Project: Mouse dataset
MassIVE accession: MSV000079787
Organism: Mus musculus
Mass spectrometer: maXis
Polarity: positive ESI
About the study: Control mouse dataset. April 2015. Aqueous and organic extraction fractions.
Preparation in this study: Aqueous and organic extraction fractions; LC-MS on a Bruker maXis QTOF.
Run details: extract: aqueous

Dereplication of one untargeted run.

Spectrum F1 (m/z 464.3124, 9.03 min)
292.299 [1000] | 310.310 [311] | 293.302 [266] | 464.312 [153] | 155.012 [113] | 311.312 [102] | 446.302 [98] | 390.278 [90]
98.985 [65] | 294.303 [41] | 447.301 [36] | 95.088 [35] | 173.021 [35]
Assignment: Ion C23H47NO6P+, likely [M+H]+ of C23H46NO6P; structure open. Likely class: Glycerophospholipids.
Peak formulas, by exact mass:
  m/z 464.312 C23H47NO6P+ (precursor)
  m/z 446.302 C23H45NO5P+ (loss of H2O)
  m/z 390.278 C20H41NO4P+ (loss of C3H6O2)
  m/z 310.310 C20H40NO+ (loss of C3H7O5P)
  m/z 292.299 C20H38N+ (loss of C3H9O6P)
  m/z 98.985 H4O4P+
Structure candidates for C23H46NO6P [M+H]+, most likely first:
  CCCCCC=CCC=CCCCCCCCCNCCOP(=O)(O)OCC(O)CO (in silico): 14%
  none of these: 86%

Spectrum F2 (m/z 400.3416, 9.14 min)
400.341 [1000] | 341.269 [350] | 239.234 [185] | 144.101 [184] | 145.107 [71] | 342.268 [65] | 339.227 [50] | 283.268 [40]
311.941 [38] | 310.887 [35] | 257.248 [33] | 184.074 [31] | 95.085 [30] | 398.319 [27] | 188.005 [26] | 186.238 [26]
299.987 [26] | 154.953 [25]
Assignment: Ion formula C23H46NO4+; adduct and structure open. Likely class: Fatty Acyls.
Peak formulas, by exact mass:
  m/z 400.341 C23H46NO4+ (precursor)
  m/z 341.269 C20H37O4+ (loss of C3H9N)
  m/z 257.248 C16H33O2+ (loss of C7H13NO2)
  m/z 144.101 C7H14NO2+
  m/z 95.085 C7H11+

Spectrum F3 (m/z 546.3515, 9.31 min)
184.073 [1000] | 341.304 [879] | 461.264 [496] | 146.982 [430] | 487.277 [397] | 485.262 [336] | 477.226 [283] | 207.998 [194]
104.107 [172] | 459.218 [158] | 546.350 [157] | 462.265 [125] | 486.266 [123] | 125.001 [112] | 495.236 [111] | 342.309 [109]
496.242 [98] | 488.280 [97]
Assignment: Ion formula C26H54NNaO7P+; adduct and structure open. Likely class: Glycerophospholipids.
Peak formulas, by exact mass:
  m/z 546.350 C26H54NNaO7P+ (precursor)
  m/z 487.277 C23H45NaO7P+ (loss of C3H9N)
  m/z 461.264 C21H43NaO7P+ (loss of C5H11N)
  m/z 341.304 C21H41O3+
  m/z 207.998 C3H8NNaO6P+
  m/z 146.982 C2H5NaO4P+
  m/z 104.107 C5H14NO+

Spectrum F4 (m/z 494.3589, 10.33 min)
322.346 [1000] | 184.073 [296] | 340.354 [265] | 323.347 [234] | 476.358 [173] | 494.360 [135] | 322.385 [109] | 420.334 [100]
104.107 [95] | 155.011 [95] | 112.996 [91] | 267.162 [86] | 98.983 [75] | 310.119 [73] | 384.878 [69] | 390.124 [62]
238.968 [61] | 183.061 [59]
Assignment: Ion formula C25H53NO6P+; adduct and structure open.
Peak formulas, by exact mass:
  m/z 494.360 C25H53NO6P+ (precursor)
  m/z 322.346 C22H44N+ (loss of C3H9O6P)
  m/z 155.011 C3H8O5P+
  m/z 104.107 C5H14NO+
  m/z 98.983 H4O4P+

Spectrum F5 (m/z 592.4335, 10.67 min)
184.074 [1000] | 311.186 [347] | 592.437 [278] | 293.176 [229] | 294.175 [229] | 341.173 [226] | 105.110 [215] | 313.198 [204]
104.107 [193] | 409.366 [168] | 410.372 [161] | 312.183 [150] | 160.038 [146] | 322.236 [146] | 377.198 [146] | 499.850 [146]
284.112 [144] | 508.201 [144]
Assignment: LPC 23:1, C31H62NO7P, [M+H]+; lysophosphatidylcholine by its class-specific fragments.
Peak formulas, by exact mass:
  m/z 592.437 C31H63NO7P+ (precursor)
  m/z 409.366 C26H49O3+ (loss of C5H14NO4P)
  m/z 341.173 C14H30O7P+
  m/z 322.236 C19H32NO3+
  m/z 293.176 C17H25O4+
  m/z 104.107 C5H14NO+

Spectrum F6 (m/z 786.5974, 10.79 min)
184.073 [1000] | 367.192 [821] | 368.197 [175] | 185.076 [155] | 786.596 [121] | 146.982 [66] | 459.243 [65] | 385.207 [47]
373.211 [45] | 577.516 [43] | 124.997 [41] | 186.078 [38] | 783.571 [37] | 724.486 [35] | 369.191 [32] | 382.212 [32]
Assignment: Ion formula C44H85NO8P+; adduct and structure open. Likely class: Glycerophospholipids.
Peak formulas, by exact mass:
  m/z 786.596 C44H85NO8P+ (precursor)
  m/z 367.192 C23H27O4+

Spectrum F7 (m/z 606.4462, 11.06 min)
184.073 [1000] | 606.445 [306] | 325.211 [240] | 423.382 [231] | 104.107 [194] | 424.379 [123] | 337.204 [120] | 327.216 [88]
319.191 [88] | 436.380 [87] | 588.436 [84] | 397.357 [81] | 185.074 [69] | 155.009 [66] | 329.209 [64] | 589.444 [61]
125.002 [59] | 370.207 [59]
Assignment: Fragments are those of a lysophosphatidylcholine. Mass fits LPC 24:1, C32H64NO7P, as [M+H]+. Double-bond position and branching are not determined.
Peak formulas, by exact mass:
  m/z 606.445 C32H65NO7P+ (precursor)
  m/z 588.436 C32H63NO6P+ (loss of H2O)
  m/z 436.380 C27H50NO3+ (loss of C5H15O4P)
  m/z 424.379 C26H50NO3+ (loss of C6H15O4P)
  m/z 423.382 C27H51O3+ (loss of C5H14NO4P)
  m/z 319.191 C19H27O4+
  m/z 104.107 C5H14NO+

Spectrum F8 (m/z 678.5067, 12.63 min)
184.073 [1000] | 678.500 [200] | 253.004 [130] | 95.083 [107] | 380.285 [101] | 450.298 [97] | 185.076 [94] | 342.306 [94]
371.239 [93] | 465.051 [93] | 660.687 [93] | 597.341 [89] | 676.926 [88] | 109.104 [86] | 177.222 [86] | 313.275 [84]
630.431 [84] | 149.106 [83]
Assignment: Level 3: PC 28:0 | C36H72NO8P | [M+H]+.
Peak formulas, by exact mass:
  m/z 678.500 C36H73NO8P+ (precursor)
  m/z 450.298 C22H45NO6P+
  m/z 313.275 C19H37O3+

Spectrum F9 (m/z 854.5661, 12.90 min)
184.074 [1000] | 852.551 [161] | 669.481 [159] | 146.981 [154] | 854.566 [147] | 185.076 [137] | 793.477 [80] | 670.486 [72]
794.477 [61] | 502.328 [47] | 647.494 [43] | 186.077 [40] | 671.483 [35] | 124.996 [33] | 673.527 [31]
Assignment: Ion formula C48H82NNaO8P+; adduct and structure open. Likely class: Glycerophospholipids. This ion alone may not settle the call.
Peak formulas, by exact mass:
  m/z 854.566 C48H82NNaO8P+ (precursor)
  m/z 146.981 C2H5NaO4P+

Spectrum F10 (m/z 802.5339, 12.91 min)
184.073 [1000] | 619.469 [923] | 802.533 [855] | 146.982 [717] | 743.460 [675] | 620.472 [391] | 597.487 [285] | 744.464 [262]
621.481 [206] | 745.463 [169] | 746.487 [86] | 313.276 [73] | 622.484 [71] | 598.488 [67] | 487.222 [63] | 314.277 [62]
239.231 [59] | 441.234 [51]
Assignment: Ion formula C44H78NNaO8P+; adduct and structure open. Likely class: Glycerophospholipids.
Peak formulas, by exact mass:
  m/z 802.533 C44H78NNaO8P+ (precursor)
  m/z 743.460 C41H69NaO8P+ (loss of C3H9N)
  m/z 487.222 C25H37NaO6P+
  m/z 313.276 C19H37O3+
  m/z 146.982 C2H5NaO4P+

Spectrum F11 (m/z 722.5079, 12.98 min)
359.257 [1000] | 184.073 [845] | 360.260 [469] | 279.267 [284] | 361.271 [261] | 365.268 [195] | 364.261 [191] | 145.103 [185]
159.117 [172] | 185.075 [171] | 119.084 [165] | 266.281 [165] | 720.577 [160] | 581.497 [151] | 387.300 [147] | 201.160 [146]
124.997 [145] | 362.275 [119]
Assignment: Ion formula C41H73NO7P+; adduct and structure open. Likely class: Glycerophospholipids.
Peak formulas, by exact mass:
  m/z 581.497 C39H65O3+ (loss of C2H8NO4P)
  m/z 387.300 C22H44O3P+
  m/z 365.268 C22H37O4+
  m/z 361.271 C23H37O3+
  m/z 359.257 C23H35O3+
  m/z 279.267 C19H35O+
  m/z 159.117 C12H15+

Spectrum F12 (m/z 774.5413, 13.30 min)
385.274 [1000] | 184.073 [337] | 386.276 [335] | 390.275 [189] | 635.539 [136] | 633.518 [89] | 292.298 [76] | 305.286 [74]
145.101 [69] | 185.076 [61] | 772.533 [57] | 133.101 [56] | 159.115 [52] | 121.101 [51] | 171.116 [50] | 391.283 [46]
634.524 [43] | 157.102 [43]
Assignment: Ion formula C45H77NO7P+; adduct and structure open. Likely class: Glycerophospholipids.
Peak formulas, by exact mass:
  m/z 635.539 C43H71O3+ (loss of C2H6NO4P)
  m/z 391.283 C24H39O4+
  m/z 390.275 C20H41NO4P+
  m/z 305.286 C21H37O+
  m/z 292.298 C20H38N+
  m/z 171.116 C13H15+
  m/z 159.115 C12H15+
  m/z 157.102 C12H13+
  m/z 145.101 C11H13+
  m/z 133.101 C10H13+
  m/z 121.101 C9H13+

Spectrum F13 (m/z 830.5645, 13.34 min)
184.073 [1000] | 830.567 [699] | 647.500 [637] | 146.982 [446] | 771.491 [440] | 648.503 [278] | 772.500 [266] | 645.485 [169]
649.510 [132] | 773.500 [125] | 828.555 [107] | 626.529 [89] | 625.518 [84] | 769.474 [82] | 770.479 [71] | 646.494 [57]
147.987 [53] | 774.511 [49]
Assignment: Ion formula C46H82NNaO8P+; adduct and structure open. Likely class: Glycerophospholipids.
Peak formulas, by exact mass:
  m/z 830.567 C46H82NNaO8P+ (precursor)
  m/z 774.511 C42H74NNaO8P+ (loss of C4H8)
  m/z 771.491 C43H73NaO8P+ (loss of C3H9N)
  m/z 146.982 C2H5NaO4P+

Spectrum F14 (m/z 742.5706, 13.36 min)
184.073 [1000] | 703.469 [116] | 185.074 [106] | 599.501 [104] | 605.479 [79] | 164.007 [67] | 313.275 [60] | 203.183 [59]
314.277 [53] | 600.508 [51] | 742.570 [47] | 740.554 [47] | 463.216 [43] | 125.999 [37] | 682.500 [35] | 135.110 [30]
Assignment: Lipid: PC O-34:3 (C42H80NO7P, [M+H]+).
Peak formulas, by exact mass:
  m/z 742.570 C42H81NO7P+ (precursor)
  m/z 600.508 C35H71NO4P+ (loss of C7H10O3)
  m/z 313.275 C19H37O3+

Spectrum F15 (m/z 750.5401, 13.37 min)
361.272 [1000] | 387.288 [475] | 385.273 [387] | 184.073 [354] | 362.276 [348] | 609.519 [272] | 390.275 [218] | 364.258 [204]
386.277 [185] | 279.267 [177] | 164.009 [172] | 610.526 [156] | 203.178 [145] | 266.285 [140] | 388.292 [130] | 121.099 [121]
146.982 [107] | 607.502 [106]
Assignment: Ion formula C43H77NO7P+; adduct and structure open. Likely class: Glycerophospholipids.
Peak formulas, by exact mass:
  m/z 390.275 C20H41NO4P+
  m/z 387.288 C25H39O3+
  m/z 364.258 C18H39NO4P+
  m/z 361.272 C23H37O3+
  m/z 279.267 C19H35O+
  m/z 266.285 C18H36N+
  m/z 203.178 C15H23+
  m/z 164.009 C4H7NO4P+

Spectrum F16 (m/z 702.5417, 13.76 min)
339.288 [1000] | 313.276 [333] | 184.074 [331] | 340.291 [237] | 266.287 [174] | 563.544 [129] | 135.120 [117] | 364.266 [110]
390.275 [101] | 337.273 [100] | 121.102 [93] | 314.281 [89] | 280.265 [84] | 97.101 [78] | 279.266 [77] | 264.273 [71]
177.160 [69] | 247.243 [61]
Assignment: Ion formula C39H77NO7P+; adduct and structure open. Likely class: Glycerophospholipids.
Peak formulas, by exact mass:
  m/z 563.544 C37H71O3+ (loss of C2H6NO4P)
  m/z 390.275 C20H41NO4P+
  m/z 339.288 C21H39O3+
  m/z 337.273 C21H37O3+
  m/z 313.276 C19H37O3+
  m/z 280.265 C18H34NO+
  m/z 266.287 C18H36N+
  m/z 247.243 C18H31+
  m/z 121.102 C9H13+
  m/z 97.101 C7H13+

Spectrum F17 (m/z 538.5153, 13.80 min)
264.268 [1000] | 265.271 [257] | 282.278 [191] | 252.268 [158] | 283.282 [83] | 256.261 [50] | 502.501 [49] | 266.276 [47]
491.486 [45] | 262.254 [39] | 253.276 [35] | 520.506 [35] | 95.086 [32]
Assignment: Tentative: Cer 18:1;O2/16:0 (C34H67NO3, [M+H]+). Class: ceramide.
Peak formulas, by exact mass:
  m/z 282.278 C18H36NO+
  m/z 264.268 C18H34N+
  m/z 256.261 C16H34NO+
  m/z 252.268 C17H34N+

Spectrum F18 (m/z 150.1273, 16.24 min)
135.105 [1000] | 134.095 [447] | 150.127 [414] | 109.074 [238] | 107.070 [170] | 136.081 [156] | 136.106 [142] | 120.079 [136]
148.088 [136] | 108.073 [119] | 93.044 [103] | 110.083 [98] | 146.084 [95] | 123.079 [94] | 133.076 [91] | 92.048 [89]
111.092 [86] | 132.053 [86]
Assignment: Ion formula C10H16N+; adduct and structure open.
Peak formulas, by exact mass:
  m/z 150.127 C10H16N+ (precursor)
  m/z 134.095 C9H12N+ (loss of CH4)
  m/z 92.048 C6H6N+ (loss of C4H10)
